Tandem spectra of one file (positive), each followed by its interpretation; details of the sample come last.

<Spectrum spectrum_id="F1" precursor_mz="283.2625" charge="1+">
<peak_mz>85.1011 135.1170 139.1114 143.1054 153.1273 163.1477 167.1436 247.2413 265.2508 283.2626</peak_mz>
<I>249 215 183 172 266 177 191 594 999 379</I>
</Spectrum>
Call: Composition C18H35O2+; not identified further. Confidence 1.00. Eluted at 481 s.
Peak formulas, by exact mass: 85.1011 C6H13+; 135.1170 C10H15+; 139.1114 C9H15O+; 143.1054 C8H15O2+; 153.1273 C10H17O+; 167.1436 C11H19O+; 247.2413 C18H31+ (2 H2O lost); 265.2508 C18H33O+ (H2O lost); 283.2626 precursor

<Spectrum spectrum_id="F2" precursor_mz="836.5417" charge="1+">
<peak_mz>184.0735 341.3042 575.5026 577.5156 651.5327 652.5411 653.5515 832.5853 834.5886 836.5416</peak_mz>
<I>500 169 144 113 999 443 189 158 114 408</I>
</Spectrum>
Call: Ion C46H79NO10P+, likely [M+H]+ of C46H78NO10P; structure open. Confidence 0.95. Eluted at 476 s.
Peak formulas, by exact mass: 184.0735 C5H15NO4P+; 341.3042 C21H41O3+; 575.5026 C37H67O4+; 577.5156 C37H69O4+; 652.5411 C39H75NO4P+; 653.5515 C43H73O4+; 836.5416 precursor

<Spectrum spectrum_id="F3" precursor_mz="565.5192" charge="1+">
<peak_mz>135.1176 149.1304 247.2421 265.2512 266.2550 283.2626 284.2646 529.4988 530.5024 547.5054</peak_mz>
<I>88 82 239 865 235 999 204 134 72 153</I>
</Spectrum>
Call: Composition C36H69O4+; not identified further. Class: Fatty Acyls. Confidence 1.00. Eluted at 482 s.
Peak formulas, by exact mass: 247.2421 C18H31+; 265.2512 C18H33O+; 283.2626 C18H35O2+; 529.4988 C36H65O2+ (2 H2O lost); 547.5054 C36H67O3+ (H2O lost)

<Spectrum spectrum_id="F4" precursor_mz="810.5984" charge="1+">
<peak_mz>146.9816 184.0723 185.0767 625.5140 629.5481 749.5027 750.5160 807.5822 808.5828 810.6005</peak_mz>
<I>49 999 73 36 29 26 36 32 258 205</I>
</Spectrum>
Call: Ion C46H85NO8P+, likely [M+H]+ of C46H84NO8P; structure open. Confidence 0.94. Eluted at 490 s.
Peak formulas, by exact mass: 184.0723 C5H15NO4P+; 810.6005 precursor

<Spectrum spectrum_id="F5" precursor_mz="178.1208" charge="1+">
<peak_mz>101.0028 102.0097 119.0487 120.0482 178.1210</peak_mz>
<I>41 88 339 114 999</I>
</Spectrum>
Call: Composition C11H16NO+; not identified further. Confidence 0.97. Eluted at 472 s.
Peak formulas, by exact mass: 119.0487 C8H7O+ (C3H9N lost); 178.1210 precursor

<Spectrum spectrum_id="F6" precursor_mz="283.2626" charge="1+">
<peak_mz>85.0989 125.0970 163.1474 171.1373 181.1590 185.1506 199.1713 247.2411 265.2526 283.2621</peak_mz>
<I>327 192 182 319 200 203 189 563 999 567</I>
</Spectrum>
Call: Composition C18H35O2+; not identified further. Confidence 1.00. Eluted at 478 s.
Peak formulas, by exact mass: 171.1373 C10H19O2+; 181.1590 C12H21O+; 247.2411 C18H31+ (2 H2O lost); 265.2526 C18H33O+ (H2O lost); 283.2621 precursor

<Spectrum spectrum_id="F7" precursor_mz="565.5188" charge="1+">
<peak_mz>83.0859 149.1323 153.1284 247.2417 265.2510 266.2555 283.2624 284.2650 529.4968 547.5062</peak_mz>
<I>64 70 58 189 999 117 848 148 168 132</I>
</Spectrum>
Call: Composition C36H69O4+; not identified further. Confidence 1.00. Eluted at 480 s.
Peak formulas, by exact mass: 83.0859 C6H11+; 149.1323 C11H17+; 247.2417 C18H31+; 265.2510 C18H33O+; 283.2624 C18H35O2+; 529.4968 C36H65O2+ (2 H2O lost); 547.5062 C36H67O3+ (H2O lost)

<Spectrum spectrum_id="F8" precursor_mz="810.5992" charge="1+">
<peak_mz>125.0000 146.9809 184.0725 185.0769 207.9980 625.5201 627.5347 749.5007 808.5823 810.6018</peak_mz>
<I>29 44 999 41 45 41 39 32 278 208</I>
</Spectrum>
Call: Ion C46H85NO8P+, likely [M+H]+ of C46H84NO8P; structure open. Confidence 0.94. Eluted at 489 s.
Peak formulas, by exact mass: 184.0725 C5H15NO4P+; 810.6018 precursor

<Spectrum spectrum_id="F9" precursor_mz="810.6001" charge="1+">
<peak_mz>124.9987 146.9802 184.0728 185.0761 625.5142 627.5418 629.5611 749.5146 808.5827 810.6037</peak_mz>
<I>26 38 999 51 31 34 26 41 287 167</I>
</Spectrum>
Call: Ion C46H85NO8P+, likely [M+H]+ of C46H84NO8P; structure open. Confidence 0.93. Eluted at 487 s.
Peak formulas, by exact mass: 184.0728 C5H15NO4P+; 810.6037 precursor

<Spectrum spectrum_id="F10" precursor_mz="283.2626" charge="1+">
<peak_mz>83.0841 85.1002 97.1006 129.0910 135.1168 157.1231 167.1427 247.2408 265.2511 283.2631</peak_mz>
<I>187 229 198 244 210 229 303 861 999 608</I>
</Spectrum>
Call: Composition C18H35O2+; not identified further. Confidence 1.00. Eluted at 479 s.
Peak formulas, by exact mass: 83.0841 C6H11+; 85.1002 C6H13+; 97.1006 C7H13+; 129.0910 C7H13O2+; 135.1168 C10H15+; 167.1427 C11H19O+; 247.2408 C18H31+ (2 H2O lost); 265.2511 C18H33O+ (H2O lost); 283.2631 precursor

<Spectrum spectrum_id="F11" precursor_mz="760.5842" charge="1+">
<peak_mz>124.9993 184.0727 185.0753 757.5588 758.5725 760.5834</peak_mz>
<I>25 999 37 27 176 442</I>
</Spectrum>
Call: Lipid: PC 34:1 (C42H82NO8P, [M+H]+). Sum composition; the individual chains are not resolved. Eluted at 493 s.
Peak formulas, by exact mass: 184.0727 C5H15NO4P+; 760.5834 precursor

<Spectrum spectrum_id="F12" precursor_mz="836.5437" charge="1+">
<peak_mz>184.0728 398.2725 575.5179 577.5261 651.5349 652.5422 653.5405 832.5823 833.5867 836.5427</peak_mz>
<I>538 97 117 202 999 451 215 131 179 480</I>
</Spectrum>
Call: [M+H]+ of PS 40:6, C46H78NO10P (rule-based lipid annotation). Eluted at 473 s.
Peak formulas, by exact mass: 652.5422 C39H75NO4P+; 836.5427 precursor

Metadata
Organism or sample type: Mus musculus
Mass spectrometer: Bruker impact HD (Q-TOF)
Study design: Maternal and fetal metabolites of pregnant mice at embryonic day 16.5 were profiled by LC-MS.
Time: embryonic day 16.5
Dataset: Maternal and fetal metabolites GF/SPF E16.5 (mouse)
Tags: Fetomaternal, Germ-Free, Pregnancy, Microbiome
